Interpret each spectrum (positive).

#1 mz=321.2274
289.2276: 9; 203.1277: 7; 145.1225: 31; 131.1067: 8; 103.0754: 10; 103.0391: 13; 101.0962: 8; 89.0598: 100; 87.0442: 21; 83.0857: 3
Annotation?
Likely formula C16H32O6 ([M+H]+, ion C16H33O6+). Retention time: 596 s.
Fragment ions: m/z 203.1277 C10H19O4+; m/z 145.1225 C8H17O2+; m/z 131.1067 C7H15O2+; m/z 103.0754 C5H11O2+; m/z 103.0391 C4H7O3+; m/z 101.0962 C6H13O+; m/z 89.0598 C4H9O2+; m/z 87.0442 C4H7O2+

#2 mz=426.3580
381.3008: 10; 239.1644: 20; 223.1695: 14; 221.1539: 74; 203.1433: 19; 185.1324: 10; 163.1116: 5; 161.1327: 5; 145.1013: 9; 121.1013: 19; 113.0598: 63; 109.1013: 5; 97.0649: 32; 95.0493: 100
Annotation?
Ion formula C25H48NO4+; adduct and structure open. Retention time: 663 s.
Fragment ions: m/z 381.3008 C23H41O4+ (loss of C2H7N); m/z 239.1644 C14H23O3+; m/z 223.1695 C14H23O2+; m/z 221.1539 C14H21O2+; m/z 203.1433 C14H19O+; m/z 185.1324 C14H17+; m/z 163.1116 C11H15O+; m/z 161.1327 C12H17+; m/z 145.1013 C11H13+; m/z 121.1013 C9H13+; m/z 113.0598 C6H9O2+; m/z 109.1013 C8H13+; m/z 97.0649 C6H9O+; m/z 95.0493 C6H7O+

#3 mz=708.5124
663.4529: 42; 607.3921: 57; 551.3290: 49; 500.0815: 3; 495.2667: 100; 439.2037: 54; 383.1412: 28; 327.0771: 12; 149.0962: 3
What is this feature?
No annotation. Retention time: 705 s.

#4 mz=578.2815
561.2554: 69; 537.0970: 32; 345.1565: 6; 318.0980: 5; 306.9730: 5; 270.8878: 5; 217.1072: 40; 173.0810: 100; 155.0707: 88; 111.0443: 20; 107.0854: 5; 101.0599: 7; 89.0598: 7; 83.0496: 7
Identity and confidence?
Likely formula C26H40O13 ([M+NH4]+, ion C26H44NO13+). Likely class: Carboxylic acids and derivatives. Retention time: 554 s.
Fragment ions: m/z 561.2554 C26H41O13+ (loss of NH3); m/z 217.1072 C10H17O5+; m/z 173.0810 C8H13O4+; m/z 155.0707 C8H11O3+; m/z 111.0443 C6H7O2+; m/z 107.0854 C8H11+; m/z 101.0599 C5H9O2+; m/z 89.0598 C4H9O2+; m/z 83.0496 C5H7O+

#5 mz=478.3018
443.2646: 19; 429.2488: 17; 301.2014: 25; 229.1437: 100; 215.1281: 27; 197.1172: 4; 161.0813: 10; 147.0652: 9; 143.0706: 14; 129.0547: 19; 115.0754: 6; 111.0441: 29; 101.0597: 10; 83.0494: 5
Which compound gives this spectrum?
Likely formula C23H40O9 ([M+NH4]+, ion C23H44NO9+). Retention time: 594 s.
Fragment ions: m/z 443.2646 C23H39O8+ (loss of H2O + NH3); m/z 429.2488 C22H37O8+ (loss of CH7NO); m/z 301.2014 C16H29O5+; m/z 229.1437 C12H21O4+; m/z 215.1281 C11H19O4+; m/z 161.0813 C7H13O4+; m/z 147.0652 C6H11O4+; m/z 143.0706 C7H11O3+; m/z 129.0547 C6H9O3+; m/z 115.0754 C6H11O2+; m/z 111.0441 C6H7O2+; m/z 101.0597 C5H9O2+; m/z 83.0494 C5H7O+

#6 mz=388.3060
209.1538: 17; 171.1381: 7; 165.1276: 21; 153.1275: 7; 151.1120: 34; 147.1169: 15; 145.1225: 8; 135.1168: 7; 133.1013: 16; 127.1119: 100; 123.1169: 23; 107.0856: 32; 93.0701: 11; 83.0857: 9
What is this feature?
Tentative composition C21H42NO5+. Retention time: 650 s.
Fragment ions: m/z 209.1538 C13H21O2+; m/z 171.1381 C10H19O2+; m/z 165.1276 C11H17O+; m/z 153.1275 C10H17O+; m/z 151.1120 C10H15O+; m/z 147.1169 C11H15+; m/z 145.1225 C8H17O2+; m/z 135.1168 C10H15+; m/z 133.1013 C10H13+; m/z 127.1119 C8H15O+; m/z 123.1169 C9H15+; m/z 107.0856 C8H11+; m/z 93.0701 C7H9+; m/z 83.0857 C6H11+

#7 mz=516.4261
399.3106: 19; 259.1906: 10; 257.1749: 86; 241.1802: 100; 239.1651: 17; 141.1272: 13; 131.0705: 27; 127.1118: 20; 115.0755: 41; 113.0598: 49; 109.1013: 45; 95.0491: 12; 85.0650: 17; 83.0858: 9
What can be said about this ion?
Likely formula C29H54O6 ([M+NH4]+, ion C29H58NO6+). Retention time: 728 s.
Fragment ions: m/z 399.3106 C23H43O5+; m/z 259.1906 C14H27O4+; m/z 257.1749 C14H25O4+; m/z 241.1802 C14H25O3+; m/z 239.1651 C14H23O3+; m/z 141.1272 C9H17O+; m/z 131.0705 C6H11O3+; m/z 127.1118 C8H15O+; m/z 115.0755 C6H11O2+; m/z 113.0598 C6H9O2+; m/z 109.1013 C8H13+; m/z 95.0491 C6H7O+; m/z 85.0650 C5H9O+; m/z 83.0858 C6H11+

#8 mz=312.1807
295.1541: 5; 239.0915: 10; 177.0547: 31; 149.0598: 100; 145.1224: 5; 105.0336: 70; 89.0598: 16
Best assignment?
Ion formula C16H26NO5+; adduct and structure open. Likely class: Benzene and substituted derivatives. Retention time: 605 s.
Fragment ions: m/z 295.1541 C16H23O5+ (loss of NH3); m/z 239.0915 C12H15O5+ (loss of C4H11N); m/z 149.0598 C9H9O2+; m/z 145.1224 C8H17O2+; m/z 105.0336 C7H5O+; m/z 89.0598 C4H9O2+

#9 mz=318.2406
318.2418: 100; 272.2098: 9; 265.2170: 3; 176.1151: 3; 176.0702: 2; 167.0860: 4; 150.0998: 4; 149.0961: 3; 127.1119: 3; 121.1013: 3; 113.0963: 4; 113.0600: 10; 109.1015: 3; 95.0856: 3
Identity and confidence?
Ion formula C18H33NNaO2+; adduct and structure open. Another ion of the same compound would help confirm this. Retention time: 618 s.
Fragment ions: m/z 318.2418 C18H33NNaO2+ precursor; m/z 265.2170 C17H29O2+ (loss of CH4NNa); m/z 149.0961 C10H13O+; m/z 127.1119 C8H15O+; m/z 121.1013 C9H13+; m/z 113.0963 C7H13O+; m/z 113.0600 C6H9O2+; m/z 109.1015 C8H13+; m/z 95.0856 C7H11+

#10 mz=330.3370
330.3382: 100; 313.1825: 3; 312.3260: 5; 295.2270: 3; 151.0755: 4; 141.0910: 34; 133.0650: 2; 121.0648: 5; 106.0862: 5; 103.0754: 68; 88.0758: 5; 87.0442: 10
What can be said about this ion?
Ion formula C20H44NO2+; adduct and structure open. Retention time: 604 s.
Ranked candidates for C20H40O2 [M+NH4]+: eicosanoate, CCCCCCCCCCCCCCCCCCCC(=O)O 0.39; something else 0.61
Fragment ions: m/z 330.3382 C20H44NO2+ precursor; m/z 312.3260 C20H42NO+ (loss of H2O); m/z 103.0754 C5H11O2+; m/z 87.0442 C4H7O2+

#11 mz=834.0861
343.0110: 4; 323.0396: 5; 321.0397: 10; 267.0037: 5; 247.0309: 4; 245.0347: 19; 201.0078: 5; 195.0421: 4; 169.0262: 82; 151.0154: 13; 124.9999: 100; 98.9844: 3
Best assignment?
Unknown. Retention time: 592 s.

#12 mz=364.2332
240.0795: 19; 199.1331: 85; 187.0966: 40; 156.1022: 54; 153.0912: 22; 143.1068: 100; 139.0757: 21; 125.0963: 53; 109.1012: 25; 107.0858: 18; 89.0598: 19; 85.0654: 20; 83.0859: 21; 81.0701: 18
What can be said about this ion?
Ion formula C17H34NO7+; adduct and structure open. Retention time: 598 s.
Fragment ions: m/z 199.1331 C11H19O3+; m/z 187.0966 C9H15O4+; m/z 156.1022 C8H14NO2+; m/z 153.0912 C9H13O2+; m/z 143.1068 C8H15O2+; m/z 139.0757 C8H11O2+; m/z 125.0963 C8H13O+; m/z 109.1012 C8H13+; m/z 107.0858 C8H11+; m/z 89.0598 C4H9O2+; m/z 85.0654 C5H9O+; m/z 83.0859 C6H11+; m/z 81.0701 C6H9+

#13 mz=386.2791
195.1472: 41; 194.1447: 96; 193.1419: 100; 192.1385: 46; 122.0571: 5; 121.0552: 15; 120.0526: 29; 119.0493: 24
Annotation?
Unknown. Retention time: 477 s.

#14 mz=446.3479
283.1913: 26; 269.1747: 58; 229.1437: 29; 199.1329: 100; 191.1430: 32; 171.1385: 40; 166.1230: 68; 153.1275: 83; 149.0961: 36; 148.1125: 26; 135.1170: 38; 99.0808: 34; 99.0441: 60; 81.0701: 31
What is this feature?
Ion formula C24H48NO6+; adduct and structure open. Retention time: 662 s.
Fragment ions: m/z 229.1437 C12H21O4+; m/z 199.1329 C11H19O3+; m/z 191.1430 C13H19O+; m/z 171.1385 C10H19O2+; m/z 166.1230 C10H16NO+; m/z 153.1275 C10H17O+; m/z 149.0961 C10H13O+; m/z 135.1170 C10H15+; m/z 99.0808 C6H11O+; m/z 99.0441 C5H7O2+; m/z 81.0701 C6H9+

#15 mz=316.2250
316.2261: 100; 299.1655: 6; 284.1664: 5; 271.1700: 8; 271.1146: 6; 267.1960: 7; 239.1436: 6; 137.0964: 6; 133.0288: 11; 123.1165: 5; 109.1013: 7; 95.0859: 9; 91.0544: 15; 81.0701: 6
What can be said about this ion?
Ion formula C18H31NNaO2+; adduct and structure open. Another ion of the same compound would help confirm this. Retention time: 612 s.
Fragment ions: m/z 316.2261 C18H31NNaO2+ precursor; m/z 137.0964 C9H13O+; m/z 123.1165 C9H15+; m/z 109.1013 C8H13+; m/z 95.0859 C7H11+; m/z 91.0544 C7H7+; m/z 81.0701 C6H9+

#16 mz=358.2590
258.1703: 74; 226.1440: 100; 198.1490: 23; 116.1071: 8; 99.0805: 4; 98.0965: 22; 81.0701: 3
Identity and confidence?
Tentative composition C19H36NO5+. Retention time: 511 s.
Fragment ions: m/z 258.1703 C13H24NO4+; m/z 226.1440 C12H20NO3+; m/z 198.1490 C11H20NO2+; m/z 116.1071 C6H14NO+; m/z 99.0805 C6H11O+; m/z 98.0965 C6H12N+

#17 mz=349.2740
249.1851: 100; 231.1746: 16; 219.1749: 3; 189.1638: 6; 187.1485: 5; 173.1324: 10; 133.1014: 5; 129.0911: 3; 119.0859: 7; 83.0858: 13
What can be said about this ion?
Ion formula C22H37O3+; adduct and structure open. Retention time: 654 s.
Fragment ions: m/z 249.1851 C16H25O2+; m/z 231.1746 C16H23O+; m/z 189.1638 C14H21+; m/z 187.1485 C14H19+; m/z 173.1324 C13H17+; m/z 133.1014 C10H13+; m/z 119.0859 C9H11+; m/z 83.0858 C6H11+

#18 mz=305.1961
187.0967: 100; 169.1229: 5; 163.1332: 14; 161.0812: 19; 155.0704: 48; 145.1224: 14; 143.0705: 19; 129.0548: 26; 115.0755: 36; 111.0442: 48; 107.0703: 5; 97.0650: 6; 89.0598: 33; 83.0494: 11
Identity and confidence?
Likely formula C15H28O6 ([M+H]+, ion C15H29O6+). Likely class: Fatty Acyls. Retention time: 567 s.
Fragment ions: m/z 187.0967 C9H15O4+; m/z 169.1229 C10H17O2+; m/z 163.1332 C8H19O3+; m/z 161.0812 C7H13O4+; m/z 155.0704 C8H11O3+; m/z 145.1224 C8H17O2+; m/z 143.0705 C7H11O3+; m/z 129.0548 C6H9O3+; m/z 115.0755 C6H11O2+; m/z 111.0442 C6H7O2+; m/z 107.0703 C4H11O3+; m/z 97.0650 C6H9O+; m/z 89.0598 C4H9O2+; m/z 83.0494 C5H7O+

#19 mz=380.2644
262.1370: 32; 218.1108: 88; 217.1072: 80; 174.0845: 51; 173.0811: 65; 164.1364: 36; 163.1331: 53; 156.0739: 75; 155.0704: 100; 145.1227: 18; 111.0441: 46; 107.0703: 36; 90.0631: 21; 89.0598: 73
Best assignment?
Likely formula C18H34O7 ([M+NH4]+, ion C18H38NO7+). Retention time: 473 s.
Fragment ions: m/z 173.0811 C8H13O4+; m/z 163.1331 C8H19O3+; m/z 155.0704 C8H11O3+; m/z 145.1227 C8H17O2+; m/z 111.0441 C6H7O2+; m/z 107.0703 C4H11O3+; m/z 89.0598 C4H9O2+

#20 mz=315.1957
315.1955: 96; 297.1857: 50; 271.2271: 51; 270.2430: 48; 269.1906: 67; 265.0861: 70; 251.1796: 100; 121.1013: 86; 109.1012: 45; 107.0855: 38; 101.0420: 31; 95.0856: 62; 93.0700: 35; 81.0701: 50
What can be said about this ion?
Ion formula C20H27O3+; adduct and structure open. Retention time: 595 s.
Ranked candidates for C20H28O4 [M+H-H2O]+: CC(C)(O)c1ccc2c(c1)C(O)CC1C(C)(C(=O)O)CCCC21C 0.06; C=C1C(=O)C23CCC4C(C)(C(=O)O)CCCC4(C)C2CCC1(O)C3 0.05; 9-Hydroxy-15-oxokaur-16-en-19-oic acid, C=C1C(=O)C23CCC4C(C)(C(=O)O)CCCC4(C)C2(O)CCC1C3 0.04; something else 0.85
Fragment ions: m/z 315.1955 C20H27O3+ precursor; m/z 297.1857 C20H25O2+ (loss of H2O); m/z 269.1906 C19H25O+ (loss of CH2O2); m/z 251.1796 C19H23+ (loss of CH2O2 + H2O); m/z 121.1013 C9H13+; m/z 109.1012 C8H13+; m/z 107.0855 C8H11+; m/z 95.0856 C7H11+; m/z 93.0700 C7H9+; m/z 81.0701 C6H9+

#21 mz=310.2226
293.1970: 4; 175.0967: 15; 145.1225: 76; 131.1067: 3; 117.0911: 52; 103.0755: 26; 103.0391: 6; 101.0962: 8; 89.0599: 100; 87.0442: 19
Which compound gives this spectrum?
Likely formula C14H28O6 ([M+NH4]+, ion C14H32NO6+). Retention time: 494 s.
Ranked candidates for C14H28O6 [M+NH4]+: CCCCOCCOCCOCC(=O)OCCOCC (in silico) 0.08; ethyl 2-[2-[2-(2-butoxyethoxy)ethoxy]ethoxy]acetate, CCCCOCCOCCOCCOCC(=O)OCC 0.05; something else 0.87
Fragment ions: m/z 293.1970 C14H29O6+ (loss of NH3); m/z 145.1225 C8H17O2+; m/z 117.0911 C6H13O2+; m/z 103.0755 C5H11O2+; m/z 103.0391 C4H7O3+; m/z 101.0962 C6H13O+; m/z 89.0599 C4H9O2+; m/z 87.0442 C4H7O2+

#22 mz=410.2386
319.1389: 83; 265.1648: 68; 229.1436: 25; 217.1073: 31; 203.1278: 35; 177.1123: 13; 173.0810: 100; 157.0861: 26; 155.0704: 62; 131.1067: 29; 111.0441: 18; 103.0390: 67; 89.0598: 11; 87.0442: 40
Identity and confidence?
Likely formula C18H32O9 ([M+NH4]+, ion C18H36NO9+). Likely class: Carboxylic acids and derivatives. Retention time: 473 s.
Fragment ions: m/z 265.1648 C12H25O6+; m/z 229.1436 C12H21O4+; m/z 217.1073 C10H17O5+; m/z 203.1278 C10H19O4+; m/z 177.1123 C8H17O4+; m/z 173.0810 C8H13O4+; m/z 157.0861 C8H13O3+; m/z 155.0704 C8H11O3+; m/z 131.1067 C7H15O2+; m/z 111.0441 C6H7O2+; m/z 103.0390 C4H7O3+; m/z 89.0598 C4H9O2+; m/z 87.0442 C4H7O2+

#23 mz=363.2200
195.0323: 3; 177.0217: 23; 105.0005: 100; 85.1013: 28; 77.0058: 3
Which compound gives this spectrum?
Likely formula C18H34O5S ([M+H]+, ion C18H35O5S+). Likely class: Carboxylic acids and derivatives. Retention time: 632 s.
Ranked candidates for C18H34O5S [M+H]+: CCCCCCCCCCCCOC(=O)CCS(=O)CCC(=O)O (in silico) 0.12; something else 0.88
Fragment ions: m/z 177.0217 C6H9O4S+; m/z 105.0005 C3H5O2S+; m/z 85.1013 C6H13+

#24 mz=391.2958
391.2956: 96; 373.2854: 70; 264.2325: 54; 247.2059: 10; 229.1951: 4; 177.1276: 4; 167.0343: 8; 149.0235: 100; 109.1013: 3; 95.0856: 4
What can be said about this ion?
Ion formula C23H39N2O3+; adduct and structure open. Retention time: 469 s.
Fragment ions: m/z 391.2956 C23H39N2O3+ precursor; m/z 373.2854 C23H37N2O2+ (loss of H2O); m/z 264.2325 C17H30NO+; m/z 247.2059 C17H27O+; m/z 229.1951 C17H25+; m/z 177.1276 C12H17O+; m/z 149.0235 C8H5O3+

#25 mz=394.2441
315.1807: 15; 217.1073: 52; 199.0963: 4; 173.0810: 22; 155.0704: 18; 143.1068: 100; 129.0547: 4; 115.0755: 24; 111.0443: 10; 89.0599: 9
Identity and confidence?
Likely formula C18H32O8 ([M+NH4]+, ion C18H36NO8+). Retention time: 506 s.
Fragment ions: m/z 315.1807 C16H27O6+ (loss of C2H9NO2); m/z 217.1073 C10H17O5+; m/z 173.0810 C8H13O4+; m/z 155.0704 C8H11O3+; m/z 143.1068 C8H15O2+; m/z 129.0547 C6H9O3+; m/z 115.0755 C6H11O2+; m/z 111.0443 C6H7O2+; m/z 89.0599 C4H9O2+

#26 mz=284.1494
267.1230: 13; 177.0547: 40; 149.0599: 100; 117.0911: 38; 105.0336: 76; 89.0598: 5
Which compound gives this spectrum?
Ion formula C14H22NO5+; adduct and structure open. Retention time: 532 s.
Fragment ions: m/z 267.1230 C14H19O5+ (loss of NH3); m/z 149.0599 C9H9O2+; m/z 117.0911 C6H13O2+; m/z 105.0336 C7H5O+; m/z 89.0598 C4H9O2+

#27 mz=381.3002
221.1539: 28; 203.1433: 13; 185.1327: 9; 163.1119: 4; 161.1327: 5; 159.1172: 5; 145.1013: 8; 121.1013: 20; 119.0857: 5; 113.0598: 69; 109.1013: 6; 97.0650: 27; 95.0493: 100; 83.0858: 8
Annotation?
Tentative composition C23H41O4+. Retention time: 664 s.
Fragment ions: m/z 221.1539 C14H21O2+; m/z 203.1433 C14H19O+; m/z 185.1327 C14H17+; m/z 163.1119 C11H15O+; m/z 161.1327 C12H17+; m/z 159.1172 C12H15+; m/z 145.1013 C11H13+; m/z 121.1013 C9H13+; m/z 119.0857 C9H11+; m/z 113.0598 C6H9O2+; m/z 109.1013 C8H13+; m/z 97.0650 C6H9O+; m/z 95.0493 C6H7O+; m/z 83.0858 C6H11+

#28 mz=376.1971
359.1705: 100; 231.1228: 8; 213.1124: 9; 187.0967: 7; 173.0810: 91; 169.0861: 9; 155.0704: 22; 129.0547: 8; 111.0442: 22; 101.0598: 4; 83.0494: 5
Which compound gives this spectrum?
Likely formula C17H26O8 ([M+NH4]+, ion C17H30NO8+). Retention time: 506 s.
Fragment ions: m/z 359.1705 C17H27O8+ (loss of NH3); m/z 231.1228 C11H19O5+; m/z 213.1124 C11H17O4+; m/z 187.0967 C9H15O4+; m/z 173.0810 C8H13O4+; m/z 169.0861 C9H13O3+; m/z 155.0704 C8H11O3+; m/z 129.0547 C6H9O3+; m/z 111.0442 C6H7O2+; m/z 101.0598 C5H9O2+; m/z 83.0494 C5H7O+

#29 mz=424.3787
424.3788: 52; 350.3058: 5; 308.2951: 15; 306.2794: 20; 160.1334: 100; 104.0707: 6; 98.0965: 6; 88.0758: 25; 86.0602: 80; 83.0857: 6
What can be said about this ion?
Likely formula C26H49NO3 ([M+H]+, ion C26H50NO3+). Retention time: 730 s.
Fragment ions: m/z 424.3788 C26H50NO3+ precursor; m/z 350.3058 C22H40NO2+ (loss of C4H10O); m/z 308.2951 C20H38NO+; m/z 306.2794 C20H36NO+; m/z 160.1334 C8H18NO2+; m/z 104.0707 C4H10NO2+; m/z 98.0965 C6H12N+; m/z 88.0758 C4H10NO+; m/z 86.0602 C4H8NO+; m/z 83.0857 C6H11+

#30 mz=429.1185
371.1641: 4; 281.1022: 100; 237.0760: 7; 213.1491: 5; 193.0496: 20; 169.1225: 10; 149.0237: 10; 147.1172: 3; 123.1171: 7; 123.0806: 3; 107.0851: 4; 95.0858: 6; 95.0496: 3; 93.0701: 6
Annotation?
Tentative composition C22H21O9+. Retention time: 569 s.
Fragment ions: m/z 281.1022 C14H17O6+; m/z 237.0760 C12H13O5+; m/z 193.0496 C10H9O4+; m/z 149.0237 C8H5O3+; m/z 95.0858 C7H11+; m/z 93.0701 C7H9+

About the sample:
Source given for the study: environmental samples
Mass spectrometer: Q Exactive
Material: reef water dissolved organic matter
Setting: coral reef
Title: Moorea2021 Diel PearlJam Recharge
